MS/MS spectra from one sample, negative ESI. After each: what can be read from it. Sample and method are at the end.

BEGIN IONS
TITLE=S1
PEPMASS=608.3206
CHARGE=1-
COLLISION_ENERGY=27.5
59.0125 37
78.9578 31
223.1700 28 C14H23O2-
233.1545 27 C15H21O2-
251.1652 65 C15H23O3-
265.1809 51 C16H25O3-
309.2072 83 C18H29O4-
490.2579 25 C23H41NO8P-
534.2836 100 C25H45NO9P- loss of C3H6O2
535.2866 15
END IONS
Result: C28H51NO11P-; most likely C26H48NO9P as [M+CH3COO]-. No structure assigned.

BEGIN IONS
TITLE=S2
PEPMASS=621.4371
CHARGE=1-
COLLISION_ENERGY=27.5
152.0823 10
155.1069 14
165.1278 8
171.1018 15
197.1175 9
247.2066 8 C17H27O-
291.1966 70 C18H27O3-
309.2070 100 C18H29O4-
311.2226 52
327.2176 32 C18H31O5-
END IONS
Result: The ion is C36H61O8-.

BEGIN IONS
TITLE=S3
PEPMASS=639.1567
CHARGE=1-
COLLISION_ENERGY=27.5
121.0284 10
165.0184 31
271.0247 19
299.0196 36
313.0354 11 C16H9O7-
314.0432 50 C16H10O7-•
315.0508 70
477.1036 100 C22H21O12-
478.1083 11
639.1556 14 C28H31O17- precursor
END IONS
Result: C28H31O17-; most likely C28H32O17 as [M-H]-. No structure assigned. Class: Flavonoids.

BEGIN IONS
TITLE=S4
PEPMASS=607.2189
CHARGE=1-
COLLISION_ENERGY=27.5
121.0285 69
239.0711 30 C15H11O3-
251.0713 33 C16H11O3-
355.1337 11
367.1340 33 C25H19O3-
385.1446 27 C25H21O4-
397.1448 17 C26H21O4-
415.1552 81 C26H23O5-
427.1551 100 C27H23O5-
428.1590 12
END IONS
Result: C33H35O11-; most likely C33H36O11 as [M-H]-. No structure assigned.

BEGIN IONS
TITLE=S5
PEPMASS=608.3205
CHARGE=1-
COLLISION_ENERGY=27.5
59.0125 25
78.9578 48
223.1700 16 C14H23O2-
224.0690 13 C11H12O5-•
251.1649 36
265.1808 26 C16H25O3-
309.2068 33
490.2578 31 C23H41NO8P-
534.2836 100 C25H45NO9P- loss of C3H6O2
535.2858 13
END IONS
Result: C28H51NO11P-; most likely C26H48NO9P as [M+CH3COO]-. No structure assigned.

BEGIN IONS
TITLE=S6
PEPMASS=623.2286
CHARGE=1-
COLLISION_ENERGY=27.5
78.9579 14
131.0493 16
147.0443 100
152.9951 14
457.1650 14
513.1708 13
531.1818 32
543.1810 40
593.2181 45 C26H31F2N6O8- loss of CH2O
605.2186 50 C27H31F2N6O8- loss of H2O
END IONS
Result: Best formula C27H34F2N6O9 as [M-H]-; not identified further.

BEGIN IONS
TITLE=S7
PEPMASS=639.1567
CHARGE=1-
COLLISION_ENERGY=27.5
121.0284 10
165.0184 31
271.0247 19
299.0196 36
313.0354 11 C16H9O7-
314.0432 50 C16H10O7-•
315.0508 70
477.1036 100 C22H21O12-
478.1083 11
639.1556 14 C28H31O17- precursor
END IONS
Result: C28H31O17-; most likely C28H32O17 as [M-H]-. No structure assigned.

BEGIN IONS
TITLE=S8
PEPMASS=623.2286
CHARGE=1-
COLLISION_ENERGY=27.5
131.0494 13
147.0443 100
152.9950 11
445.1667 12
457.1661 12
513.1711 11
531.1819 27
543.1816 29
593.2183 39 C26H31F2N6O8- loss of CH2O
605.2190 34 C27H31F2N6O8- loss of H2O
END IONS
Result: Formula only (level 4): C27H34F2N6O9, [M-H]-.

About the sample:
Study organism: Cucurbita moschata
Instrument: Q Exactive
Data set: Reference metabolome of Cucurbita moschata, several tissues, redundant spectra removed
